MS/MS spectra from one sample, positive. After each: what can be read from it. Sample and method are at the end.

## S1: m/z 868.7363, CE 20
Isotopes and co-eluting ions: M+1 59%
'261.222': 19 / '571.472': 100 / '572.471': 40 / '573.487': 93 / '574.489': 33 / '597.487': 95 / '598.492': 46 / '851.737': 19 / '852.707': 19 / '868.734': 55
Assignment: Peaks explained: 597.487 C39H65O4+, 573.487 C37H65O4+, 572.471 C36H62NO4+, 571.472 C37H63O4+. Ion formula C55H98NO6+; adduct and structure open. Likely class: Glycerolipids. (p = 1.00). RT 466 s.

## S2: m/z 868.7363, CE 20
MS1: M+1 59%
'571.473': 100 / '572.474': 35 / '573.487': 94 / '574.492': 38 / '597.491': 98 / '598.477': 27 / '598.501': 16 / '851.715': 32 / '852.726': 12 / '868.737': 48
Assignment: Lipid: TG 52:6 (C55H94O6, [M+NH4]+). Only the total of carbons and double bonds is known. RT 466 s.

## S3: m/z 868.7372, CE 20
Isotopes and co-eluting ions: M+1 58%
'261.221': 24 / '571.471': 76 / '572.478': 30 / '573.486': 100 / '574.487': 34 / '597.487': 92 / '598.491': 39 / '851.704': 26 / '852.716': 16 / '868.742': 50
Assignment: Main product ions: 597.487 C39H65O4+, 573.486 C37H65O4+, 571.471 C37H63O4+, 261.221 C18H29O+. Ion formula C55H98NO6+; adduct and structure open. Likely class: Glycerolipids. (p = 1.00). RT 466 s.

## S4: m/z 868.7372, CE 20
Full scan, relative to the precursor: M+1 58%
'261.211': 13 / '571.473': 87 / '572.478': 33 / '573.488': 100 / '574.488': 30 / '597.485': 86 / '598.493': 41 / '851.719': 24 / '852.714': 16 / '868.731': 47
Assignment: Lipid: TG 52:6 (C55H94O6, [M+NH4]+). Only the total of carbons and double bonds is known. RT 467 s.

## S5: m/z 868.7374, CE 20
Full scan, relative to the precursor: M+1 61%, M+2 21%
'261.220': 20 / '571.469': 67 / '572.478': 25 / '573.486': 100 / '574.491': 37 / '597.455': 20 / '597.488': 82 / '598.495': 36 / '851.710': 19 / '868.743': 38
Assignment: Fragment formulas: 597.488 C39H65O4+, 573.486 C37H65O4+, 571.469 C37H63O4+. triacylglycerol; TG 52:6; C55H94O6; [M+NH4]+. Only the total of carbons and double bonds is known. RT 468 s.

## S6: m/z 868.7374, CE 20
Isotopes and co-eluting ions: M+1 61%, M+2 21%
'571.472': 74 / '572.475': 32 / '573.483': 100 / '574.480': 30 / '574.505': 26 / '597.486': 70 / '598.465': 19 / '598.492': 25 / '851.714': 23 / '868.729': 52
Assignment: Main product ions: 597.486 C39H65O4+, 574.480 C36H64NO4+, 571.472 C37H63O4+. Formula only (level 4): ion C55H98NO6+; adduct uncertain. RT 468 s.

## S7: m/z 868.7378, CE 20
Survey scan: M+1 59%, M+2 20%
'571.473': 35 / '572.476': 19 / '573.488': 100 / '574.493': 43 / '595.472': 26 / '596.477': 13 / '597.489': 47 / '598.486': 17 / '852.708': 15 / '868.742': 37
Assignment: Main product ions: 852.708 C54H94NO6+, 598.486 C38H64NO4+, 597.489 C39H65O4+, 595.472 C39H63O4+, 573.488 C37H65O4+, 571.473 C37H63O4+. [M+NH4]+ of TG 52:6, C55H94O6 (rule-based lipid annotation). Only the total of carbons and double bonds is known. RT 469 s.

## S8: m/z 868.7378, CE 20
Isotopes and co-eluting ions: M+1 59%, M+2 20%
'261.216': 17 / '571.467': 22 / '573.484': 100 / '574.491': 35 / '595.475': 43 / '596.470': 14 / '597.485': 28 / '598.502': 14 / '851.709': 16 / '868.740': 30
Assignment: triacylglycerol; TG 52:6; C55H94O6; [M+NH4]+. RT 469 s.

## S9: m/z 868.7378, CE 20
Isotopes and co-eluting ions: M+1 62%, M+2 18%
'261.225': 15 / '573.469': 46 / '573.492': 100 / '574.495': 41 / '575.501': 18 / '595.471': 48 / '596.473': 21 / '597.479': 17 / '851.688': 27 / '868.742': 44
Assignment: triacylglycerol; TG 52:6; C55H94O6; [M+NH4]+. Only the total of carbons and double bonds is known. RT 471 s.

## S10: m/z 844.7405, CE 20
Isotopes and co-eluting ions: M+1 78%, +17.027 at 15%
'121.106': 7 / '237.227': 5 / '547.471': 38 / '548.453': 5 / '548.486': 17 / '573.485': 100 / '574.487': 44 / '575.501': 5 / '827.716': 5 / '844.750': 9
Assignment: Main product ions: 827.716 C53H95O6+, 575.501 C37H67O4+, 573.485 C37H65O4+, 548.486 C31H66NO6+, 547.471 C35H63O4+. Level 3: TG 50:4 | C53H94O6 | [M+NH4]+. RT 472 s.

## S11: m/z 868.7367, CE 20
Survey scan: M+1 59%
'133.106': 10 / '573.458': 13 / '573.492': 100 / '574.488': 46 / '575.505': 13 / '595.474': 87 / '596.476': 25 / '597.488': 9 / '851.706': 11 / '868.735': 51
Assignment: Peaks explained: 597.488 C39H65O4+, 595.474 C39H63O4+, 575.505 C37H67O4+. Level 3: TG 52:6 | C55H94O6 | [M+NH4]+. Only the total of carbons and double bonds is known. RT 473 s.

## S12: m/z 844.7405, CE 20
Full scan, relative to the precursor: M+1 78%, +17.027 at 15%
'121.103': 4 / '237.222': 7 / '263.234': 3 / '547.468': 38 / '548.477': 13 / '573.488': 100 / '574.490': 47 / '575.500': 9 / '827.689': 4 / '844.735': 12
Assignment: [M+NH4]+ of TG 50:4, C53H94O6 (rule-based lipid annotation). Sum composition; the individual chains are not resolved. RT 473 s.

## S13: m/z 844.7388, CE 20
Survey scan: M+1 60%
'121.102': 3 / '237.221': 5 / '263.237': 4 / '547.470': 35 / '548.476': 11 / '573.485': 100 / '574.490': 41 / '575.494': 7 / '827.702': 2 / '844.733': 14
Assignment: Lipid: TG 50:4 (C53H94O6, [M+NH4]+). Only the total of carbons and double bonds is known. RT 473 s.

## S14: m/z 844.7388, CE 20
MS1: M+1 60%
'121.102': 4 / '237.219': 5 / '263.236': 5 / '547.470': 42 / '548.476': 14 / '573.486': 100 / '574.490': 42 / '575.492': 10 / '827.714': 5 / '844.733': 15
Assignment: triacylglycerol; TG 50:4; C53H94O6; [M+NH4]+. RT 474 s.

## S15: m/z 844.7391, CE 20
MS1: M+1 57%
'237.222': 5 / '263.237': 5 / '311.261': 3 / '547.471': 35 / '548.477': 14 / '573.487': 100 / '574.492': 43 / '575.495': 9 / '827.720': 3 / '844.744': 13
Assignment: Lipid: TG 50:4 (C53H94O6, [M+NH4]+). RT 475 s.

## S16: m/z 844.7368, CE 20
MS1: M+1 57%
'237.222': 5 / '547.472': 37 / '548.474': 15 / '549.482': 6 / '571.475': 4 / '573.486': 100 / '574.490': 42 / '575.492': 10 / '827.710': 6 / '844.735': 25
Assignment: Peaks explained: 827.710 C53H95O6+, 573.486 C37H65O4+, 547.472 C35H63O4+. [M+NH4]+ of TG 50:4, C53H94O6 (rule-based lipid annotation). Only the total of carbons and double bonds is known. RT 477 s.

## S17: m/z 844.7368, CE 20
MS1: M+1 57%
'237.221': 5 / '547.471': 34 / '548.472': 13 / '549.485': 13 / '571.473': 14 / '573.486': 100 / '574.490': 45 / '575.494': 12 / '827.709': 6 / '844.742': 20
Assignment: [M+NH4]+ of TG 50:4, C53H94O6 (rule-based lipid annotation). Only the total of carbons and double bonds is known. RT 478 s.

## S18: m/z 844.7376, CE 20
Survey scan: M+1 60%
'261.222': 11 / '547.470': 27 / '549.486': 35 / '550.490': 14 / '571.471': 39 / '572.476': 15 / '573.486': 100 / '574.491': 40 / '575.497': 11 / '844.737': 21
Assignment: [M+NH4]+ of TG 50:4, C53H94O6 (rule-based lipid annotation). RT 479 s.

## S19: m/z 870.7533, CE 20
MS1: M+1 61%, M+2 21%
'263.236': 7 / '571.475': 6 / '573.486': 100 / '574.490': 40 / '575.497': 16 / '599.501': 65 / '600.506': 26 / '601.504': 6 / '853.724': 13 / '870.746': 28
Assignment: Lipid: TG 52:5 (C55H96O6, [M+NH4]+). Sum composition; the individual chains are not resolved. RT 480 s.

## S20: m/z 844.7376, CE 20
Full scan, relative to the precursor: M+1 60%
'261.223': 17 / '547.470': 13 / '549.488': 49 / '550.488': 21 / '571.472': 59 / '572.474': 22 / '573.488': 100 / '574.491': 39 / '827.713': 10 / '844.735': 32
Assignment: [M+NH4]+ of TG 50:4, C53H94O6 (rule-based lipid annotation). RT 480 s.

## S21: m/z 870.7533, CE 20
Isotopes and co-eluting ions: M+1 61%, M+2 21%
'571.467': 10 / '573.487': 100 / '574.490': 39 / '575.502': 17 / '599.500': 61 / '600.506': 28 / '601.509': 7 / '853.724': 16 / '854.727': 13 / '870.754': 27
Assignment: Lipid: TG 52:5 (C55H96O6, [M+NH4]+). Only the total of carbons and double bonds is known. RT 480 s.

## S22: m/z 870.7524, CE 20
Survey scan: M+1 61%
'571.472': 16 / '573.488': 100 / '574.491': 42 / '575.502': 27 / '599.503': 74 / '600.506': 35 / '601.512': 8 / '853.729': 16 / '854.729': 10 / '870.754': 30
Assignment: triacylglycerol; TG 52:5; C55H96O6; [M+NH4]+. Sum composition; the individual chains are not resolved. RT 481 s.

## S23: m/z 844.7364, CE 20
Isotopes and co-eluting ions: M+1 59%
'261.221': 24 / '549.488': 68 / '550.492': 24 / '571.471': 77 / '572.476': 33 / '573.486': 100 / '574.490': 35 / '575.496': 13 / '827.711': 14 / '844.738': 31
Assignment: Level 3: TG 50:4 | C53H94O6 | [M+NH4]+. RT 481 s.

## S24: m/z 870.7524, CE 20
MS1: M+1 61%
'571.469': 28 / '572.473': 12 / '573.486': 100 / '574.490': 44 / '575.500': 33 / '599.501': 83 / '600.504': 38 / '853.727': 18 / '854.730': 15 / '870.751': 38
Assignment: Main product ions: 599.501 C39H67O4+, 575.500 C37H67O4+, 573.486 C37H65O4+, 571.469 C37H63O4+. [M+NH4]+ of TG 52:5, C55H96O6 (rule-based lipid annotation). Sum composition; the individual chains are not resolved. RT 482 s.

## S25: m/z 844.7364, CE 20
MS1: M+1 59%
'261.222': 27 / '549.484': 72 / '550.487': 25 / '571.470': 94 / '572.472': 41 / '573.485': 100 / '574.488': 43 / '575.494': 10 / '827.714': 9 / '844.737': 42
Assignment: Fragments: 573.485 C37H65O4+, 571.470 C37H63O4+. triacylglycerol; TG 50:4; C53H94O6; [M+NH4]+. RT 482 s.

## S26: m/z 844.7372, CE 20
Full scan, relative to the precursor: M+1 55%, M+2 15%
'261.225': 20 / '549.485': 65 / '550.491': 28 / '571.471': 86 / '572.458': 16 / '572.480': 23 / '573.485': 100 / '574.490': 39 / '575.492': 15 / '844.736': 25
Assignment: Lipid: TG 50:4 (C53H94O6, [M+NH4]+). RT 484 s.

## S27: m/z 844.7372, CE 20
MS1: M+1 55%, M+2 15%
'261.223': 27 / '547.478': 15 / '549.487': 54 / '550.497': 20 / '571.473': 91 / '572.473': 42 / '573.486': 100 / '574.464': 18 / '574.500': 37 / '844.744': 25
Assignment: Level 3: TG 50:4 | C53H94O6 | [M+NH4]+. RT 485 s.

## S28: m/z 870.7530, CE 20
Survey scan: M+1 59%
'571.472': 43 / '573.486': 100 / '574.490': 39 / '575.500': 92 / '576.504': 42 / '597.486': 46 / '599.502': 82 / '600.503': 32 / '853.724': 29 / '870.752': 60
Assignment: triacylglycerol; TG 52:5; C55H96O6; [M+NH4]+. Sum composition; the individual chains are not resolved. RT 485 s.

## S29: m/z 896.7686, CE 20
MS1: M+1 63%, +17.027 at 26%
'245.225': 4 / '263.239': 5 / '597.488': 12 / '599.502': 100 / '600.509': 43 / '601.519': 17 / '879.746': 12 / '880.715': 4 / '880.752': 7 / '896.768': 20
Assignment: Peaks explained: 879.746 C57H99O6+, 601.519 C39H69O4+, 599.502 C39H67O4+, 597.488 C39H65O4+. Lipid: TG 54:6 (C57H98O6, [M+NH4]+). RT 486 s.

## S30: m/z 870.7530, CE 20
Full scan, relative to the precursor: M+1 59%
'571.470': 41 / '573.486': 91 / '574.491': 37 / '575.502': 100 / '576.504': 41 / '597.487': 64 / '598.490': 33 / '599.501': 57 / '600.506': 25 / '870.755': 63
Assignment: Assigned ions: 575.502 C37H67O4+, 573.486 C37H65O4+. Ion formula C55H100NO6+; adduct and structure open. Likely class: Glycerolipids. (p = 1.00). RT 486 s.

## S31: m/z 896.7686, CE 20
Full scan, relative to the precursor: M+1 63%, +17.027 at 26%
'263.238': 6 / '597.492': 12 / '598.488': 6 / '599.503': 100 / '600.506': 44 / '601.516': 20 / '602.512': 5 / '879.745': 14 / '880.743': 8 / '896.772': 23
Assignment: Main product ions: 879.745 C57H99O6+, 601.516 C39H69O4+, 599.503 C39H67O4+. Level 3: TG 54:6 | C57H98O6 | [M+NH4]+. RT 487 s.

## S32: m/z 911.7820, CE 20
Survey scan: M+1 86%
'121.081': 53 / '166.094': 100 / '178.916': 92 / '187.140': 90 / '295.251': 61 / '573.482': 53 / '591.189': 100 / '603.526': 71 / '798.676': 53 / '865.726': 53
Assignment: Ion formula C57H103N2O6+; adduct and structure open. Another ion of the same compound would help confirm this. (p = 0.93). RT 487 s.

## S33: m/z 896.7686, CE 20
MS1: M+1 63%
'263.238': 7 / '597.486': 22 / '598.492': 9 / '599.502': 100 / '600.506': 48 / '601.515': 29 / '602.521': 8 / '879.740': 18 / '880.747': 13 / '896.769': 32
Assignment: Assigned ions: 879.740 C57H99O6+, 599.502 C39H67O4+, 597.486 C39H65O4+, 263.238 C18H31O+. [M+NH4]+ of TG 54:6, C57H98O6 (rule-based lipid annotation). RT 487 s.

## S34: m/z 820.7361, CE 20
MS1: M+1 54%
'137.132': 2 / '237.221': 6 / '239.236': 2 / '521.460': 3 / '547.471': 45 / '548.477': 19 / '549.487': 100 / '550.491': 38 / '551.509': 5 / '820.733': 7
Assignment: triacylglycerol; TG 48:2; C51H94O6; [M+NH4]+. RT 488 s.

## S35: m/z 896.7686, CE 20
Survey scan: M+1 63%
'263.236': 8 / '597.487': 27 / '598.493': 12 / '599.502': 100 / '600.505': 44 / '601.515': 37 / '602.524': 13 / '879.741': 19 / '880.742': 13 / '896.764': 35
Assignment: Fragments: 879.741 C57H99O6+, 599.502 C39H67O4+, 597.487 C39H65O4+. [M+NH4]+ of TG 54:6, C57H98O6 (rule-based lipid annotation). Only the total of carbons and double bonds is known. RT 488 s.

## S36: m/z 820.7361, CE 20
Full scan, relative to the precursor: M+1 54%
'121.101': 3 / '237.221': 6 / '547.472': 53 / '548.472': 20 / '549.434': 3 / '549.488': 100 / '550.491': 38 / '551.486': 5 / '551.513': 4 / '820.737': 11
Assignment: triacylglycerol; TG 48:2; C51H94O6; [M+NH4]+. Sum composition; the individual chains are not resolved. RT 489 s.

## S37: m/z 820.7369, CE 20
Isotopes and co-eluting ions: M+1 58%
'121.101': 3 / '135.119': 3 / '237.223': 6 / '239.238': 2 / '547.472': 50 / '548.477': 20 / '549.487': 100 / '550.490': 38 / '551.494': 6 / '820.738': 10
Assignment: [M+NH4]+ of TG 48:2, C51H94O6 (rule-based lipid annotation). Only the total of carbons and double bonds is known. RT 489 s.

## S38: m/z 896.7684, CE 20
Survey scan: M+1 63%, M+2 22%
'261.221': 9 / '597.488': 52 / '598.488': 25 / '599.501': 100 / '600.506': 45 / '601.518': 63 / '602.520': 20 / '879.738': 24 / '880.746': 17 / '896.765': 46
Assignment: Level 3: TG 54:6 | C57H98O6 | [M+NH4]+. RT 491 s.

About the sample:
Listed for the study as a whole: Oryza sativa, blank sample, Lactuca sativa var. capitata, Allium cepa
Instrument: Waters Xevo G2 Q-Tof
Sample metadata: organism: Persea americana; tissue: pericarp
Title: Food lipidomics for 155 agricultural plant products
